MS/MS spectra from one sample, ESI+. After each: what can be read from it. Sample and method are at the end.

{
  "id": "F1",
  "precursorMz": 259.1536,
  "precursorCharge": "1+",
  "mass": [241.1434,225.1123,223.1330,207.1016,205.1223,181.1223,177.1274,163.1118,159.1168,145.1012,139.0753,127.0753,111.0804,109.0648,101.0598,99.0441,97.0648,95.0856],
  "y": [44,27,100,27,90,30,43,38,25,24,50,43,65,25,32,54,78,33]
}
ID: Ion formula C13H23O5+; adduct and structure open. Estimated probability 0.99. It comes off at 1.9 min.
Assigned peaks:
  95.0856 = C7H11+
  97.0648 = C6H9O+
  99.0441 = C5H7O2+
  101.0598 = C5H9O2+
  109.0648 = C7H9O+
  111.0804 = C7H11O+
  127.0753 = C7H11O2+
  139.0753 = C8H11O2+
  145.1012 = C11H13+
  159.1168 = C12H15+
  163.1118 = C11H15O+ (loss of C2H8O4)
  177.1274 = C12H17O+ (loss of CH6O4)
  181.1223 = C11H17O2+ (loss of C2H6O3)
  205.1223 = C13H17O2+ (loss of 3 H2O)
  207.1016 = C12H15O3+ (loss of CH8O2)
  223.1330 = C13H19O3+ (loss of 2 H2O)
  225.1123 = C12H17O4+ (loss of CH6O)
  241.1434 = C13H21O4+ (loss of H2O)

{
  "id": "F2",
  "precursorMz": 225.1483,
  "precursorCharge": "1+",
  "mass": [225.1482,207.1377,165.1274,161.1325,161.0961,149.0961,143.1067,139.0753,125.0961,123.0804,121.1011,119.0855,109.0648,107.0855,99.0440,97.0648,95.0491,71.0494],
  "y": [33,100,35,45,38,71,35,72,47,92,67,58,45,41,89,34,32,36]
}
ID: Ion formula C13H21O3+; adduct and structure open. Estimated probability 1.00. It comes off at 1.9 min.
Assigned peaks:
  71.0494 = C4H7O+
  95.0491 = C6H7O+
  97.0648 = C6H9O+
  99.0440 = C5H7O2+
  107.0855 = C8H11+
  109.0648 = C7H9O+
  119.0855 = C9H11+
  139.0753 = C8H11O2+ (loss of C5H10O)
  143.1067 = C8H15O2+ (loss of C5H6O)
  149.0961 = C10H13O+ (loss of C3H8O2)
  161.0961 = C11H13O+ (loss of C2H8O2)
  161.1325 = C12H17+ (loss of CH2O2 + H2O)
  165.1274 = C11H17O+ (loss of C2H4O2)
  207.1377 = C13H19O2+ (loss of H2O)
  225.1482 = C13H21O3+ precursor

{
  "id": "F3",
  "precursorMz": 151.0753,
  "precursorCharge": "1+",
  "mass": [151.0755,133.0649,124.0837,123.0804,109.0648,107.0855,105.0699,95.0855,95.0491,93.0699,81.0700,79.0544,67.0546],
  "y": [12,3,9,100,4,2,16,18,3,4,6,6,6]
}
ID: Ion formula C9H11O2+; adduct and structure open. Estimated probability 1.00. It comes off at 1.9 min.
Assigned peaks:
  67.0546 = C5H7+ (loss of C4H4O2)
  79.0544 = C6H7+ (loss of C3H4O2)
  81.0700 = C6H9+ (loss of C3H2O2)
  95.0855 = C7H11+ (loss of C2O2)
  105.0699 = C8H9+ (loss of CH2O2)
  151.0755 = C9H11O2+ precursor

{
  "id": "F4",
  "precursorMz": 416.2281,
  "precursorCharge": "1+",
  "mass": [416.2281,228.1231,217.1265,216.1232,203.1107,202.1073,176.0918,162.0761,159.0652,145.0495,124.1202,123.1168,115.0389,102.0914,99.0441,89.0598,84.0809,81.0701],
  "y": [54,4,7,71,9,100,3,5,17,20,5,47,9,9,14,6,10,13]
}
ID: C20H34NO8+; most likely C20H33NO8 as [M+H]+. No structure assigned. Estimated probability 0.95. It comes off at 1.9 min.
Assigned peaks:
  81.0701 = C6H9+
  84.0809 = C5H10N+
  89.0598 = C4H9O2+
  99.0441 = C5H7O2+
  102.0914 = C5H12NO+
  115.0389 = C5H7O3+
  123.1168 = C9H15+
  145.0495 = C6H9O4+
  159.0652 = C7H11O4+
  162.0761 = C6H12NO4+
  202.1073 = C9H16NO4+
  216.1232 = C10H18NO4+
  416.2281 = C20H34NO8+ precursor

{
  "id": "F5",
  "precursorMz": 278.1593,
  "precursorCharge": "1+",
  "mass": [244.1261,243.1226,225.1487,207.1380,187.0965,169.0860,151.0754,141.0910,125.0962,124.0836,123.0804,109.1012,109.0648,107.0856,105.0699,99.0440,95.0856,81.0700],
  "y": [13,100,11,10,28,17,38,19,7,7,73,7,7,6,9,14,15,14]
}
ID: C12H24NO6+; most likely C12H20O6 as [M+NH4]+. No structure assigned. Estimated probability 0.96. It comes off at 1.9 min.
Assigned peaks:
  81.0700 = C6H9+
  95.0856 = C7H11+
  99.0440 = C5H7O2+
  105.0699 = C8H9+
  107.0856 = C8H11+
  109.0648 = C7H9O+
  109.1012 = C8H13+
  141.0910 = C8H13O2+
  151.0754 = C9H11O2+
  169.0860 = C9H13O3+
  187.0965 = C9H15O4+ (loss of C3H9NO2)
  243.1226 = C12H19O5+ (loss of H2O + NH3)

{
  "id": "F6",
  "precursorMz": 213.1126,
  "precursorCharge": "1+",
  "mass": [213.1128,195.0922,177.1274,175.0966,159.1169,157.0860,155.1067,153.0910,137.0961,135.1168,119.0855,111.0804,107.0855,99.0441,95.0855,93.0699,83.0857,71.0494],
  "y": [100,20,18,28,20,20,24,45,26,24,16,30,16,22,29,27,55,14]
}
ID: Best ion formula, uncertain: C11H17O4+. Estimated probability 0.88. It comes off at 2.0 min.
Assigned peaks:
  71.0494 = C4H7O+
  83.0857 = C6H11+
  93.0699 = C7H9+
  95.0855 = C7H11+
  99.0441 = C5H7O2+
  107.0855 = C8H11+
  111.0804 = C7H11O+
  119.0855 = C9H11+ (loss of C2H6O4)
  135.1168 = C10H15+ (loss of CH2O4)
  137.0961 = C9H13O+ (loss of C2H4O3)
  153.0910 = C9H13O2+ (loss of C2H4O2)
  155.1067 = C9H15O2+ (loss of C2H2O2)
  157.0860 = C8H13O3+ (loss of C3H4O)
  175.0966 = C8H15O4+ (loss of C3H2)
  213.1128 = C11H17O4+ precursor

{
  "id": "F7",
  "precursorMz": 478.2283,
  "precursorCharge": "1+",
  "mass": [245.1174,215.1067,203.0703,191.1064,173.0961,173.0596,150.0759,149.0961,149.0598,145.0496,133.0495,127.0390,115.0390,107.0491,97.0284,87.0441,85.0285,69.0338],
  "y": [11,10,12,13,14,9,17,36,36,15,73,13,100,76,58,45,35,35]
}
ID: [M+NH4]+ of C21H32O11; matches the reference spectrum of CC(CCc1ccc(O)cc1)OC1OC(COC2OCC(O)(CO)C2O)C(O)C(O)C1O. Isomers are not excluded. It comes off at 1.9 min.
Assigned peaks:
  69.0338 = C4H5O+
  85.0285 = C4H5O2+
  87.0441 = C4H7O2+
  97.0284 = C5H5O2+
  107.0491 = C7H7O+
  115.0390 = C5H7O3+
  127.0390 = C6H7O3+
  133.0495 = C5H9O4+
  145.0496 = C6H9O4+
  149.0598 = C9H9O2+
  149.0961 = C10H13O+
  150.0759 = C5H12NO4+
  173.0596 = C11H9O2+
  173.0961 = C12H13O+
  191.1064 = C12H15O2+
  203.0703 = C12H11O3+
  215.1067 = C14H15O2+
  245.1174 = C15H17O3+

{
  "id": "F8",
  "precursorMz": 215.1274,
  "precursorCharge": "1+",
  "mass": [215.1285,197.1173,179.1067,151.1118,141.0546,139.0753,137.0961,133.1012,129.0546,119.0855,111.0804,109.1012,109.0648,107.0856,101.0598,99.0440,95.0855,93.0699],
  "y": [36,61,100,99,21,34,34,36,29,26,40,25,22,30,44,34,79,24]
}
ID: Ion formula C11H19O4+; adduct and structure open. May be an in-source fragment. Estimated probability 1.00. It comes off at 2.0 min.
Assigned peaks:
  93.0699 = C7H9+
  95.0855 = C7H11+
  99.0440 = C5H7O2+
  101.0598 = C5H9O2+
  107.0856 = C8H11+
  109.0648 = C7H9O+
  109.1012 = C8H13+
  111.0804 = C7H11O+
  119.0855 = C9H11+ (loss of C2H8O4)
  129.0546 = C6H9O3+ (loss of C5H10O)
  133.1012 = C10H13+ (loss of CH6O4)
  137.0961 = C9H13O+ (loss of C2H6O3)
  139.0753 = C8H11O2+ (loss of C3H8O2)
  141.0546 = C7H9O3+ (loss of C4H10O)
  151.1118 = C10H15O+ (loss of CH2O2 + H2O)
  179.1067 = C11H15O2+ (loss of 2 H2O)
  197.1173 = C11H17O3+ (loss of H2O)
  215.1285 = C11H19O4+ precursor

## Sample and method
Source: Homo sapiens
Instrument: Q Exactive
Sample metadata: method: C18 reverse phase, positive ESI, Q Exactive; time: day 7; extract: ethanol-water (9:1); material: arm skin swab
Tags: SEED, untargeted metabolomics, fecal
